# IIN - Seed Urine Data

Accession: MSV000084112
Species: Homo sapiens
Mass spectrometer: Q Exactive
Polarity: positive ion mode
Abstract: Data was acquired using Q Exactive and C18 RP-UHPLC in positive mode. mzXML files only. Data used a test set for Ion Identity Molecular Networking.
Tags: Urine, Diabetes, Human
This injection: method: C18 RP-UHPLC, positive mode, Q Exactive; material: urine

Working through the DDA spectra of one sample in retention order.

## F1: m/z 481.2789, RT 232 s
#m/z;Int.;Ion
81.070;80;C6H9+
93.070;45;C7H9+
95.085;62;C7H11+
105.070;33;C8H9+
107.085;76;C8H11+
109.101;100;C8H13+
119.086;73;C9H11+
121.101;46;C9H13+
133.101;42;C10H13+
135.117;77;C10H15+
145.101;37;C11H13+
147.117;36;C11H15+
149.133;30;C11H17+
157.101;31;C12H13+
159.117;60;C12H15+
161.132;28;C12H17+
213.164;65;C16H21+
269.226;31;C20H29+
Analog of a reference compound (C=C1C(OC2OC(CO)C(O)C(O)C2O)CC2C(C)(C)C(O)CCC2(C)C1CCC(C)=CCO); mass difference -4.0313, -H4. Formula C26H40O8, [M+H]+. Probably four fewer hydrogens (two more double bonds or rings); the site is not known. Treat the relationship as a lead only.

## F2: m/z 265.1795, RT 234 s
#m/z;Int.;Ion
81.070;69;C6H9+
91.054;28;C7H7+
93.070;93;C7H9+
95.086;50;C7H11+
105.070;36;C8H9+
107.086;56;C8H11+
109.101;62;C8H13+
111.080;33;C7H11O+
119.085;40;C9H11+
121.101;33;C9H13+
130.050;30;
133.101;31;C10H13+
145.101;48;C11H13+
159.117;34;C12H15+
187.148;55;C14H19+ (loss of C2H6O3)
201.164;34;C15H21+ (loss of CH2O2 + H2O)
247.169;100;C16H23O2+ (loss of H2O)
265.180;73;C16H25O3+ precursor
Ion formula C16H25O3+; adduct and structure open.

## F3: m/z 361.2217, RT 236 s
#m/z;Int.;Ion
55.055;14;C4H7+
57.070;25;C4H9+
69.070;58;C5H9+
70.065;5;
71.086;38;C5H11+
81.070;5;C6H9+
83.086;28;C6H11+
85.028;10;C4H5O2+
85.101;11;C6H13+
95.085;11;C7H11+
97.101;94;C7H13+
99.080;5;C6H11O+
109.101;14;C8H13+
111.117;100;C8H15+
121.101;4;C9H13+
185.190;57;C12H25O+
236.128;6;
255.159;5;C14H23O4+
Ion formula C18H33O7+; adduct and structure open.

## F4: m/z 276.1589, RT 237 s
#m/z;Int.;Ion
69.070;7;C5H9+
81.070;6;C6H9+
86.097;24;C5H12N+
93.070;5;C7H9+
95.086;6;C7H11+
107.085;5;C8H11+
112.076;9;C6H10NO+
121.065;4;C8H9O+
121.101;5;C9H13+
123.044;29;C7H7O2+
135.117;5;C10H15+
138.091;9;C8H12NO+
149.060;9;C9H9O2+
154.122;5;C9H16NO+
190.057;5;
231.138;9;C15H19O2+ (loss of CH3NO)
259.133;7;C16H19O3+ (loss of NH3)
276.159;100;C16H22NO3+ precursor
Ion formula C16H22NO3+; adduct and structure open.

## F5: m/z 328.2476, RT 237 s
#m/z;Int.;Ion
81.070;35;C6H9+
85.028;100;C4H5O2+
93.070;27;C7H9+
95.086;36;C7H11+
105.070;41;C8H9+
131.085;38;C10H11+
145.101;54;C11H13+
162.113;82;C7H16NO3+
169.101;31;C13H13+
173.096;35;C12H13O+
185.063;33;
187.112;59;
187.148;61;
189.127;28;
191.107;52;
215.107;69;
233.117;89;
251.128;40;
Ion formula C18H34NO4+; adduct and structure open.

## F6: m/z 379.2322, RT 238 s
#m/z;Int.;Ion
55.055;19;C4H7+
57.070;24;C4H9+
69.070;48;C5H9+
71.086;41;C5H11+
81.070;7;C6H9+
83.086;23;C6H11+
85.028;6;C4H5O2+
85.101;9;C6H13+
87.044;17;C4H7O2+
95.085;16;C7H11+
97.101;100;C7H13+
109.101;13;C8H13+
111.117;85;C8H15+
123.117;7;C9H15+
131.070;8;C6H11O3+
141.018;19;C6H5O4+
185.190;44;C12H25O+
203.201;13;C12H27O2+
Likely formula C18H34O8 ([M+H]+, ion C18H35O8+).

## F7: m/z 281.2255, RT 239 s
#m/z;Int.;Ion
81.070;77;C6H9+
93.070;12;C7H9+
95.086;18;C7H11+
105.070;10;C8H9+
107.086;13;C8H11+
109.101;11;C8H13+
119.085;11;C9H11+
121.101;10;C9H13+
123.117;11;C9H15+
133.101;12;C10H13+
143.085;11;C11H11+
145.101;14;C11H13+
149.133;19;C11H17+
157.101;27;C12H13+
185.133;19;C14H17+ (loss of C7H12)
199.148;10;C15H19+ (loss of C6H10)
201.164;11;C15H21+ (loss of C6H8)
281.226;100;C21H29+ precursor
Ion formula C21H29+; adduct and structure open.

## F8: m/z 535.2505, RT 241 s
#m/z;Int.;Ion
81.070;1;
85.029;1;
95.085;2;
107.085;1;
109.101;1;
121.101;1;
205.084;14;C10H14NaO3+
341.209;24;C20H30NaO3+
342.211;2;
359.219;100;C20H32NaO4+
360.223;9;
535.250;4;C26H40NaO10+ precursor
Likely formula C26H40O10 ([M+Na]+, ion C26H40NaO10+).

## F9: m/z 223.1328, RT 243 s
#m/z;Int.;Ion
67.055;23;C5H7+
79.054;30;C6H7+
81.070;32;C6H9+
93.070;92;C7H9+
95.086;39;C7H11+
107.086;57;C8H11+
109.101;28;C8H13+
121.065;16;C8H9O+
121.101;40;C9H13+
131.086;18;C10H11+ (loss of C3H8O3)
135.080;25;C9H11O+ (loss of C4H8O2)
149.096;30;C10H13O+ (loss of C3H6O2)
149.132;19;C11H17+ (loss of C2H2O3)
163.148;54;
181.122;100;C11H17O2+ (loss of C2H2O)
187.148;17;
205.159;23;
223.133;65;C13H19O3+ precursor
Ion formula C13H19O3+; adduct and structure open.

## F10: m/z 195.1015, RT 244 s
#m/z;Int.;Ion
79.054;7;C6H7+
81.070;7;C6H9+
93.070;17;C7H9+
95.085;6;C7H11+
107.086;12;C8H11+ (loss of C3H4O3)
109.065;9;C7H9O+ (loss of C4H6O2)
113.964;8;
121.028;7;C7H5O2+ (loss of C4H10O)
121.065;8;C8H9O+ (loss of C3H6O2)
131.086;8;C10H11+ (loss of CH2O2 + H2O)
134.105;10;
135.044;12;C8H7O2+ (loss of C3H8O)
135.080;100;C9H11O+ (loss of C2H4O2)
135.117;15;
138.066;6;
149.096;12;C10H13O+ (loss of CH2O2)
177.091;11;C11H13O2+ (loss of H2O)
195.101;9;C11H15O3+ precursor
Ion formula C11H15O3+; adduct and structure open.

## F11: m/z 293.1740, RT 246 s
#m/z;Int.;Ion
69.070;11;C5H9+
81.070;14;C6H9+
88.039;13;
93.070;8;C7H9+
95.085;11;C7H11+
122.027;50;
123.117;8;C9H15+
130.050;19;
135.044;18;C8H7O2+
137.060;88;C8H9O2+
163.075;24;C10H11O2+
164.038;14;
164.056;22;
177.091;100;C11H13O2+
189.091;18;C12H13O2+
191.106;10;C12H15O2+
257.153;22;C17H21O2+ (loss of 2 H2O)
275.165;10;C17H23O3+ (loss of H2O)
Likely formula C17H24O4 ([M+H]+, ion C17H25O4+).
Ranked candidates for C17H24O4 [M+H]+: Cc1cc(O)cc2c1OC(C)(CCCC(C)C(=O)O)CC2: 22%; Cc1cc(O)cc2c1OC(C)(CCC=C(CO)CO)CC2: 9%; not listed: 69%

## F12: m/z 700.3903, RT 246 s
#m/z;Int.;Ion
81.070;5;C6H9+
84.044;9;C4H6NO+
95.085;5;C7H11+
98.060;4;
109.101;4;C8H13+
121.101;3;
126.055;42;C6H8NO2+
135.117;10;C10H15+
138.055;100;C7H8NO2+
144.065;19;C6H10NO3+
149.132;4;C11H17+
168.065;40;C8H10NO3+
186.076;39;C8H12NO4+
189.164;5;C14H21+
204.087;96;C8H14NO5+
205.090;4;
222.098;7;C8H16NO6+
285.257;16;C21H33+
Ion formula C35H58NO13+; adduct and structure open. Likely class: Steroids and steroid derivatives.

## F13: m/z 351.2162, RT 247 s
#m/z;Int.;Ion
81.070;56;C6H9+
93.070;44;C7H9+
95.085;75;C7H11+
105.070;43;C8H9+
107.086;75;C8H11+
109.101;46;C8H13+
119.086;45;C9H11+
121.101;55;C9H13+
127.039;38;C6H7O3+
133.101;39;C10H13+
145.101;34;C11H13+
147.117;35;C11H15+
159.117;46;C12H15+
189.164;33;C14H21+
205.122;38;C13H17O2+
303.195;70;C19H27O3+ (loss of CH4O2)
315.194;44;C20H27O3+ (loss of 2 H2O)
321.206;100;C19H29O4+ (loss of CH2O)
Ion formula C20H31O5+; adduct and structure open.

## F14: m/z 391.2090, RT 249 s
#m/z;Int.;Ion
57.070;10;C4H9+
71.086;16;C5H11+
81.070;5;C6H9+
93.070;4;C7H9+
95.086;4;C7H11+
107.085;4;
109.101;4;
114.066;94;
115.069;5;
121.101;3;
137.060;9;C8H9O2+
149.023;100;C8H5O3+
149.096;5;C10H13O+
167.034;10;C8H7O4+
215.104;8;C12H16NaO2+
237.131;8;
344.191;8;
391.208;87;C20H32NaO6+ precursor
Likely formula C20H32O6 ([M+Na]+, ion C20H32NaO6+).

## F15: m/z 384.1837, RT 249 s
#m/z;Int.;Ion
67.055;24;C5H7+
70.065;13;C4H8N+
79.054;9;C6H7+
88.039;16;C3H6NO2+
91.054;11;C7H7+
93.070;10;C7H9+
97.011;15;C5H5S+
100.039;10;C4H6NO2+
114.055;65;C5H8NO2+
116.071;9;C5H10NO2+
123.026;11;C7H7S+
140.034;10;C6H6NO3+
142.050;23;C6H8NO3+
158.045;10;C6H8NO4+
160.061;100;C6H10NO4+
181.032;10;C9H9O2S+
306.152;11;C17H24NO2S+ (loss of C2H6O3)
320.167;13;C18H26NO2S+ (loss of CH2O2 + H2O)
Formula only (level 4): C19H29NO5S, [M+H]+.

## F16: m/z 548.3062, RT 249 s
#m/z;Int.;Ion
81.070;40;C6H9+
93.070;22;C7H9+
95.086;42;C7H11+
107.086;32;C8H11+
109.101;30;C8H13+
119.086;30;C9H11+
121.101;48;C9H13+
133.101;47;C10H13+
135.044;26;C8H7O2+
135.117;25;C10H15+
147.117;35;C11H15+
159.117;58;C12H15+
173.133;20;C13H17+
175.148;25;C13H19+
187.148;31;C14H19+
289.216;70;C19H29O2+
301.216;100;C20H29O2+
319.227;23;C20H31O3+
Likely formula C26H42O11 ([M+NH4]+, ion C26H46NO11+).

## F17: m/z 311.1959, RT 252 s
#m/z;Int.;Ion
60.081;8;C3H10N+
81.070;13;C6H9+
84.044;9;C4H6NO+
85.028;100;C4H5O2+
93.070;6;C7H9+
95.085;7;C7H11+
105.070;7;C8H9+
107.085;8;C8H11+
109.101;5;C8H13+
121.101;8;C9H13+
123.117;8;C9H15+
129.065;9;C5H9N2O2+
130.050;36;C5H8NO3+
147.076;20;C5H11N2O3+
147.117;9;C11H15+
165.127;7;C11H17O+
253.143;7;C14H21O4+ (loss of C2H6N2)
311.199;7;C16H27N2O4+ precursor
Likely formula C16H26N2O4 ([M+H]+, ion C16H27N2O4+). Likely class: Carboxylic acids and derivatives.

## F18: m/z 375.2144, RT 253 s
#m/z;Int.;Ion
69.070;10;C5H9+
81.070;31;C6H9+
85.028;20;C4H5O2+
93.070;13;C7H9+
95.085;15;C7H11+
107.085;10;C8H11+
119.086;9;C9H11+
121.101;13;C9H13+
122.027;31;
123.117;100;C9H15+
131.088;9;
135.117;11;C10H15+
145.101;11;C11H13+
163.112;11;C11H15O+
209.117;26;C12H17O3+
237.149;9;C14H21O3+
316.122;13;
375.215;68;C20H32NaO5+ precursor
Likely formula C20H32O5 ([M+Na]+, ion C20H32NaO5+).

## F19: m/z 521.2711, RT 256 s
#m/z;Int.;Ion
81.070;4;C6H9+
93.070;3;
95.086;5;C7H11+
109.101;3;
119.085;2;
121.101;4;
133.101;2;
135.117;3;
191.104;15;C10H16NaO2+
213.080;2;
249.184;3;
327.229;18;C20H32NaO2+
328.233;2;
345.240;100;C20H34NaO3+
346.243;10;
363.148;5;
503.262;2;
521.271;7;C26H42NaO9+ precursor
Likely formula C26H42O9 ([M+Na]+, ion C26H42NaO9+).

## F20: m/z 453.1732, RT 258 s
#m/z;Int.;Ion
81.070;12;C6H9+
83.086;10;C6H11+
95.086;15;C7H11+
109.101;14;C8H13+
123.117;11;C9H15+
142.939;13;
189.164;16;C14H21+
197.190;10;C13H25O+
199.021;35;C6H8NaO6+
207.174;20;C14H23O+
217.032;46;C6H10NaO7+
219.137;12;C14H19O2+
225.185;27;C14H25O2+
259.131;29;C14H20NaO3+
277.141;100;C14H22NaO4+
277.177;43;C15H26NaO3+
353.249;14;
453.171;24;C20H30NaO10+ precursor
Likely formula C20H30O10 ([M+Na]+, ion C20H30NaO10+).

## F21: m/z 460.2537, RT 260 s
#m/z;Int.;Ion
81.070;38;C6H9+
93.070;20;C7H9+
95.086;33;C7H11+
107.086;35;C8H11+
109.101;15;C8H13+
119.086;26;C9H11+
121.101;49;C9H13+
123.117;15;C9H15+
133.101;31;C10H13+
135.117;15;C10H15+
147.117;17;C11H15+
149.133;23;C11H17+
161.132;11;C12H17+
187.148;11;C14H19+
189.164;100;C14H21+
213.164;18;C16H21+
231.174;26;C16H23O+
249.185;32;C16H25O2+
Likely formula C22H34O9 ([M+NH4]+, ion C22H38NO9+).

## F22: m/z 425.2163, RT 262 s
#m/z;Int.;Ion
71.049;22;C4H7O+
81.070;30;C6H9+
85.028;27;C4H5O2+
93.070;21;C7H9+
95.086;29;C7H11+
105.070;17;C8H9+
107.085;33;C8H11+
109.101;26;C8H13+
119.086;83;C9H11+
121.101;39;C9H13+
123.117;26;C9H15+
133.101;65;C10H13+
135.117;15;C10H15+
147.117;24;C11H15+
179.106;15;C11H15O2+
189.164;100;C14H21+
231.174;19;C16H23O+
249.185;43;C16H25O2+
Ion formula C22H33O8+; adduct and structure open.

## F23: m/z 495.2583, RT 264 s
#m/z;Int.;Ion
81.070;74;C6H9+
93.070;78;C7H9+
95.085;77;C7H11+
105.070;69;C8H9+
107.086;100;C8H11+
109.101;58;C8H13+
119.086;74;C9H11+
121.101;78;C9H13+
131.085;41;C10H11+
133.101;67;C10H13+
135.117;61;C10H15+
145.101;50;C11H13+
147.117;40;C11H15+
159.117;55;C12H15+
161.132;83;C12H17+
185.132;50;C14H17+
199.148;55;C15H19+
255.211;76;C19H27+
Ion formula C26H39O9+; adduct and structure open.

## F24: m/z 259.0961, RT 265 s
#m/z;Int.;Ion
69.070;11;C5H9+
81.070;10;C6H9+
93.070;5;C7H9+
95.086;11;C7H11+
96.089;4;
109.101;3;
119.049;4;
121.065;51;C8H9O+
135.117;4;
137.060;11;C8H9O2+
149.060;100;C9H9O2+
150.063;4;
165.055;19;C9H9O3+ (loss of C6H6O)
170.108;5;
171.100;3;
213.091;6;C14H13O2+ (loss of CH2O2)
241.086;3;
259.096;8;C15H15O4+ precursor
Ion formula C15H15O4+; adduct and structure open.

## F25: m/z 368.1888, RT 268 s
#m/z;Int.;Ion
69.070;39;C5H9+
81.070;22;C6H9+
88.039;25;C3H6NO2+
91.054;13;C7H7+
93.070;20;C7H9+
95.086;21;C7H11+
105.070;17;C8H9+
107.086;15;C8H11+
109.101;14;C8H13+
114.055;52;C5H8NO2+
119.085;16;C9H11+
133.101;15;C10H13+
142.050;24;C6H8NO3+
160.061;100;C6H10NO4+
262.162;25;C16H24NS+
308.167;62;C17H26NO2S+ (loss of C2H4O2)
322.183;62;C18H28NO2S+ (loss of CH2O2)
368.189;35;C19H30NO4S+ precursor
Likely formula C19H29NO4S ([M+H]+, ion C19H30NO4S+).

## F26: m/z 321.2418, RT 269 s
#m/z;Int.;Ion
81.070;54;C6H9+
93.070;16;C7H9+
95.086;55;C7H11+
99.044;18;C5H7O2+
107.086;28;C8H11+
109.101;36;C8H13+
119.085;17;C9H11+
121.101;60;C9H13+
123.117;21;C9H15+
133.101;21;C10H13+
135.117;36;C10H15+
139.075;23;C8H11O2+
149.133;16;C11H17+
161.133;23;C12H17+
189.164;23;C14H21+
191.179;100;C14H23+
229.195;24;C17H25+ (loss of C3H8O3)
303.231;58;C20H31O2+ (loss of H2O)
Likely formula C20H32O3 ([M+H]+, ion C20H33O3+).

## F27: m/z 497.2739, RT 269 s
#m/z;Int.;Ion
69.070;36;C5H9+
81.070;67;C6H9+
93.070;45;C7H9+
95.086;100;C7H11+
107.085;81;C8H11+
109.101;52;C8H13+
119.085;35;C9H11+
121.101;86;C9H13+
123.117;58;C9H15+
133.101;47;C10H13+
135.117;57;C10H15+
145.101;36;C11H13+
147.117;36;C11H15+
159.117;47;C12H15+
161.132;66;C12H17+
163.148;28;C12H19+
285.220;28;C20H29O+
303.231;46;C20H31O2+
Ion formula C26H41O9+; adduct and structure open.

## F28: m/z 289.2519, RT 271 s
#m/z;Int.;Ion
81.070;75;C6H9+
93.070;27;C7H9+
95.086;79;C7H11+
105.070;31;C8H9+
107.085;45;C8H11+
109.101;44;C8H13+
119.086;34;C9H11+
121.101;29;C9H13+
133.101;35;C10H13+
145.101;32;C11H13+
147.117;39;C11H15+
159.117;28;C12H15+
161.132;40;C12H17+
175.148;28;C13H19+
189.164;33;C14H21+
215.180;33;C16H23+ (loss of C4H10O)
271.242;34;C20H31+ (loss of H2O)
289.252;100;C20H33O+ precursor
Ion formula C20H33O+; adduct and structure open.

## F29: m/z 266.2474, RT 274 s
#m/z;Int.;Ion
55.055;19;C4H7+
60.045;40;C2H6NO+
67.055;31;C5H7+
69.070;71;C5H9+
72.045;12;C3H6NO+
81.070;76;C6H9+
83.086;35;C6H11+
95.085;100;C7H11+
97.101;25;C7H13+
109.101;51;C8H13+
111.117;16;C8H15+
123.117;27;C9H15+
128.143;10;C8H18N+
137.132;16;C10H17+
151.148;11;C11H19+
168.174;12;C11H22N+ (loss of C6H10O)
224.237;67;C15H30N+ (loss of C2H2O)
266.247;45;C17H32NO+ precursor
Ion formula C17H32NO+; adduct and structure open.
